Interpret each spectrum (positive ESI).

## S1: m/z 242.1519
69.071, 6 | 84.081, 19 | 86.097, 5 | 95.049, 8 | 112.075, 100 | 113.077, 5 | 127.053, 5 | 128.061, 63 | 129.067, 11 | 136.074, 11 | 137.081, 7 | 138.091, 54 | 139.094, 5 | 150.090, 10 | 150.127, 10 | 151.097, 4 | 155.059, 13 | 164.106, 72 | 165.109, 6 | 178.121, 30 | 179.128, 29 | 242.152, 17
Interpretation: Fragments: 164.106 C10H14NO+, 138.091 C8H12NO+, 112.075 C6H10NO+. Composition C16H20NO+; not identified further. Class: Piperidines. Observed at 367 s.

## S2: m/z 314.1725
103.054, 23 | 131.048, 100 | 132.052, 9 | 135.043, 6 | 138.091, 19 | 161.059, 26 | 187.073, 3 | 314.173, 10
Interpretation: Main product ions: 161.059 C10H9O2+, 131.048 C9H7O+, 103.054 C8H7+. Composition C19H24NO3+; not identified further. Class: Benzodioxoles. Observed at 389 s.

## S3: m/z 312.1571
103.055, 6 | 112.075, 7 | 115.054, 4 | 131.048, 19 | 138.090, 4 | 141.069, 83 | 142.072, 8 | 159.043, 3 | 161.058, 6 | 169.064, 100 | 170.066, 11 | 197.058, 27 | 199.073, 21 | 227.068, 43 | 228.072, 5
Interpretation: Fragments: 227.068 C14H11O3+, 169.064 C12H9O+, 141.069 C11H9+. Composition C19H22NO3+; not identified further. Class: Benzodioxoles. Observed at 393 s.

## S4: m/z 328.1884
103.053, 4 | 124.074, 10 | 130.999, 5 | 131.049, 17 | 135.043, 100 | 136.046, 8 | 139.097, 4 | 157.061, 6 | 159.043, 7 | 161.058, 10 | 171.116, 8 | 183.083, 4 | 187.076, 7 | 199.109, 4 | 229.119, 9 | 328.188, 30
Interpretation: Peaks explained: 161.058 C10H9O2+, 135.043 C8H7O2+, 131.049 C9H7O+, 124.074 C7H10NO+. Composition C20H26NO3+; not identified further. Class: Benzodioxoles. Observed at 407 s.

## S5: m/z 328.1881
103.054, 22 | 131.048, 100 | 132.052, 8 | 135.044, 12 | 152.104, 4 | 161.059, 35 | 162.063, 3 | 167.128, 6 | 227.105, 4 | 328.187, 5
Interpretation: Fragments: 161.059 C10H9O2+, 131.048 C9H7O+, 103.054 C8H7+. Composition C20H26NO3+; not identified further. Class: Benzodioxoles. Observed at 408 s.

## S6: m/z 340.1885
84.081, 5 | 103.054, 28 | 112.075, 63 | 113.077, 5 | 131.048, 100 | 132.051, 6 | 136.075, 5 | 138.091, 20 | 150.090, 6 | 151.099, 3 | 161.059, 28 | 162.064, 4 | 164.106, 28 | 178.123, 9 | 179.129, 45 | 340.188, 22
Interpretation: Main product ions: 164.106 C10H14NO+, 161.059 C10H9O2+, 138.091 C8H12NO+, 131.048 C9H7O+, 112.075 C6H10NO+, 103.054 C8H7+. Composition C21H26NO3+; not identified further. Class: Benzodioxoles. Observed at 423 s.

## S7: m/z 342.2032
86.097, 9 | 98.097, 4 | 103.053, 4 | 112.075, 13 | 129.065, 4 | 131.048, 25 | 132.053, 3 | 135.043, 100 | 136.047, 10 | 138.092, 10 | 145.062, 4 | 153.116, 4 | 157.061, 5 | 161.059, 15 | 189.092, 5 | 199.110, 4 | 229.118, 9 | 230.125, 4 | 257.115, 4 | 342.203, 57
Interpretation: Putatively Pipernonaline (C21H27NO3, [M+H]+): O=C(C=CCCCCC=Cc1ccc2c(c1)OCO2)N1CCCCC1. Compound class: Organoheterocyclic compounds / Benzodioxoles. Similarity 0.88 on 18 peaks. Observed at 430 s.

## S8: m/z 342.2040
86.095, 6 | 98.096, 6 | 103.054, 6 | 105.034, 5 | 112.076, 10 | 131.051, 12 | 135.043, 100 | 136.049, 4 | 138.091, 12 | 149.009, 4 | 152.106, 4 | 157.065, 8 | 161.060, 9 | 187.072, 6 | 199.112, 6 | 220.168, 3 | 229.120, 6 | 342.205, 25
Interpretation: Pipernonaline, C21H27NO3, [M+H]+, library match (level 2). SMILES O=C(C=CCCCCC=Cc1ccc2c(c1)OCO2)N1CCCCC1. Belongs to Benzodioxoles. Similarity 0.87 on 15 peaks. Observed at 433 s.

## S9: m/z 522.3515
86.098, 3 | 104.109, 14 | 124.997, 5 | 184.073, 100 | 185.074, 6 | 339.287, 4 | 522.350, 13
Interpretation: Losses: C5H14NO4P (phosphocholine) to 339.287. Characteristic ions: 184.073 phosphocholine head group, 104.109 choline. [M+H]+ of LPC 18:1, C26H52NO7P; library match, given at the level the spectrum supports. The chain is known only by its carbons and double bonds. Compound class: lysophosphatidylcholine. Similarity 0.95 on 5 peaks. Observed at 433 s.

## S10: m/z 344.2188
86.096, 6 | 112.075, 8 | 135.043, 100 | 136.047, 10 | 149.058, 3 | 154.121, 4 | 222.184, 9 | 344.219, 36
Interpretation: Peaks explained: 222.184 C14H24NO+, 154.121 C9H16NO+, 135.043 C8H7O2+, 112.075 C6H10NO+, 86.096 C5H12N+. [M+H]+, C21H29NO3, O=C(CCCCCCC=Cc1ccc2c(c1)OCO2)N1CCCCC1, Piperolein B [level 2]. Compound class: Organoheterocyclic compounds / Benzodioxoles. Observed at 441 s.

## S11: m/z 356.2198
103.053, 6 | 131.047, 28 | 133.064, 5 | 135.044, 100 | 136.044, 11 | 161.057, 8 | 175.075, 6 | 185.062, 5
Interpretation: Fragment formulas: 175.075 C11H11O2+, 135.044 C8H7O2+, 131.047 C9H7O+. Composition C22H30NO3+; not identified further. Class: Benzodioxoles. Observed at 446 s.

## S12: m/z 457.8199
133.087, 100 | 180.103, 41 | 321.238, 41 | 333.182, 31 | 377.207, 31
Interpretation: Unassigned. Observed at 505 s.

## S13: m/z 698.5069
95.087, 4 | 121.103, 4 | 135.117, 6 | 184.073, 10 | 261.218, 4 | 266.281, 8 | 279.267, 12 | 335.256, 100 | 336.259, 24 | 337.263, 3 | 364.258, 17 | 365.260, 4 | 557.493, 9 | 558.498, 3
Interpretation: Assigned ions: 364.258 C18H39NO4P+, 335.256 C21H35O3+. Composition C39H73NO7P+; not identified further. Class: Glycerophospholipids. Observed at 507 s.

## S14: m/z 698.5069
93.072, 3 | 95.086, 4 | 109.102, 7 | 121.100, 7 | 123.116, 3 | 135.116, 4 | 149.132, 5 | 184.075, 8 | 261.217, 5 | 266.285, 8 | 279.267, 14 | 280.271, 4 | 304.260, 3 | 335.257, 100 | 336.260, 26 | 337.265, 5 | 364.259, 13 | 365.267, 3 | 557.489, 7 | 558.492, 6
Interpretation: Fragments: 335.257 C21H35O3+, 279.267 C19H35O+, 266.285 C18H36N+, 109.102 C8H13+. Composition C39H73NO7P+; not identified further. Class: Glycerophospholipids. Observed at 508 s.

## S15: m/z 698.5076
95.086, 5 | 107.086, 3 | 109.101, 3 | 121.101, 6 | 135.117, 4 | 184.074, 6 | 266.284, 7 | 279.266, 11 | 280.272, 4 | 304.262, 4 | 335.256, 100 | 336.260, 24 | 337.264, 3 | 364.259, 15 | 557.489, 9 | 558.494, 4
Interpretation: Fragments: 335.256 C21H35O3+, 279.266 C19H35O+. Composition C39H73NO7P+; not identified further. Class: Glycerophospholipids. Observed at 520 s.

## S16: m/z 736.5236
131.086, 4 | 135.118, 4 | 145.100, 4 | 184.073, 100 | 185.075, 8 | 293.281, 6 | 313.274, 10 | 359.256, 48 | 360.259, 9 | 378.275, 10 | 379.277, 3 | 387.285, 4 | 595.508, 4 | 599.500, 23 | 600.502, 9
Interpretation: Assigned ions: 359.256 C23H35O3+, 313.274 C19H37O3+, 293.281 C20H37O+, 184.073 C5H15NO4P+. [M+H]+ of PC O-34:6, C42H74NO7P (rule-based lipid annotation). Observed at 542 s.

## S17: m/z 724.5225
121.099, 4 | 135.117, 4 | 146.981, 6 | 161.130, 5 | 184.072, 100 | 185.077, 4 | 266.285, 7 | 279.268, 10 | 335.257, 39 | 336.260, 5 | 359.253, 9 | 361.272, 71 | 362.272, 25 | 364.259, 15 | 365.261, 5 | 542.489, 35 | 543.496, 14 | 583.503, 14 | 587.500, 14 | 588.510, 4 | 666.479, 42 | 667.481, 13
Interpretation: Fragment formulas: 361.272 C23H37O3+, 184.072 C5H15NO4P+. Composition C41H75NO7P+; not identified further. Class: Glycerophospholipids. Observed at 553 s.

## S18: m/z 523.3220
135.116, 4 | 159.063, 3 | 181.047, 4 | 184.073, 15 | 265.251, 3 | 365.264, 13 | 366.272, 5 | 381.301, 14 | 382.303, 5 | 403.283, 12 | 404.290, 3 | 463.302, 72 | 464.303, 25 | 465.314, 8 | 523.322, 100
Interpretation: Fragment formulas: 465.314 C25H46NaO6+, 159.063 C5H12NaO4+. Composition C27H48NaO8+; not identified further. Observed at 554 s.

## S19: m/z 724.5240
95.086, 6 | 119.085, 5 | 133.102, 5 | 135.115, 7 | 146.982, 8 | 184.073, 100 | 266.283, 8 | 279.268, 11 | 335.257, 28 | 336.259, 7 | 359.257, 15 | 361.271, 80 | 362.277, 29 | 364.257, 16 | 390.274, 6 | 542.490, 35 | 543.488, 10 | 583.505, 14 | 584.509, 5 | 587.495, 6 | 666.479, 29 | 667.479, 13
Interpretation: Assigned ions: 361.271 C23H37O3+, 184.073 C5H15NO4P+. Composition C41H75NO7P+; not identified further. Class: Glycerophospholipids. Observed at 555 s.

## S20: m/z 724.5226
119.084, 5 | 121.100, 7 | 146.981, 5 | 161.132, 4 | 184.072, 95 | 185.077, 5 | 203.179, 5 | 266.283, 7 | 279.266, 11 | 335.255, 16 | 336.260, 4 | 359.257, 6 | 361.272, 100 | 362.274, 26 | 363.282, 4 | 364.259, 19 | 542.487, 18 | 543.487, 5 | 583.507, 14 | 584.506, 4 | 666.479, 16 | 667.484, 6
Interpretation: Fragment formulas: 361.272 C23H37O3+, 184.072 C5H15NO4P+. Composition C41H75NO7P+; not identified further. Class: Glycerophospholipids. Observed at 558 s.

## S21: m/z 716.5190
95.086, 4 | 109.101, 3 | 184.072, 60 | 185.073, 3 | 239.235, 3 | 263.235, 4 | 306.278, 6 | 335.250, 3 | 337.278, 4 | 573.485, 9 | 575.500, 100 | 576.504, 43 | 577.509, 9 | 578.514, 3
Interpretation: Fragments: 573.485 C37H65O4+, 184.072 C5H15NO4P+. Composition C39H75NO8P+; not identified further. Class: Glycerophospholipids. Observed at 559 s.

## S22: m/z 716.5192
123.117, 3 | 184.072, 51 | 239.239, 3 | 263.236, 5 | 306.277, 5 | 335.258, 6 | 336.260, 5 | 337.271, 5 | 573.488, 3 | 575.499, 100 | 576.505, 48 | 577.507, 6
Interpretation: Fragments: 335.258 C21H35O3+, 306.277 C20H36NO+, 184.072 C5H15NO4P+. Composition C39H75NO8P+; not identified further. Class: Glycerophospholipids. Observed at 561 s.

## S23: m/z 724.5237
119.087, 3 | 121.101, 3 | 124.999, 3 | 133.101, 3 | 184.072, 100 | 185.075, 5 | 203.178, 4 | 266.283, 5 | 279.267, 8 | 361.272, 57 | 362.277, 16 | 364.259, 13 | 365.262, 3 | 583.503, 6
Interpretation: Peaks explained: 361.272 C23H37O3+, 279.267 C19H35O+, 184.072 C5H15NO4P+. Composition C41H75NO7P+; not identified further. Class: Glycerophospholipids. Observed at 564 s.

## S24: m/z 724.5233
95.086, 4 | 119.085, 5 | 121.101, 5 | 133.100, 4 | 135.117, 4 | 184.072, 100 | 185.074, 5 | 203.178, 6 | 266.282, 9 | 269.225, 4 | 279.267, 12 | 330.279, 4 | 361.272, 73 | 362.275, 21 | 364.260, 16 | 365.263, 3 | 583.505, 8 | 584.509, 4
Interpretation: Main product ions: 361.272 C23H37O3+, 279.267 C19H35O+, 184.072 C5H15NO4P+. Composition C41H75NO7P+; not identified further. Class: Glycerophospholipids. Observed at 565 s.

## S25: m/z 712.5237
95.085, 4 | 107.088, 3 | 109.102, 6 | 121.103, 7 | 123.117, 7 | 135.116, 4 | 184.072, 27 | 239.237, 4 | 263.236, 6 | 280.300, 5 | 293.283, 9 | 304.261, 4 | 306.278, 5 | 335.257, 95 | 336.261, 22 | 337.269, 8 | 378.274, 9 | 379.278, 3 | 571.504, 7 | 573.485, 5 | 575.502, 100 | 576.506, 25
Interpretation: Main product ions: 575.502 C37H67O4+, 335.257 C21H35O3+, 293.283 C20H37O+, 184.072 C5H15NO4P+. Composition C40H75NO7P+; not identified further. Class: Glycerophospholipids. Observed at 566 s.

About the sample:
Source given for the study: food metagenome
Acquired on: maXis
Extract: ethanol
Material: Cheese_goat_soft_not_bloomy
Food description: herbed goat cheese
Method: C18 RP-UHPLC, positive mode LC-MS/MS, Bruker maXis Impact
Title: GFOP - Food - Plate22 grain complex
Tags: Global FoodOmics, GFOP, grain, complex, metabolome, microbiome
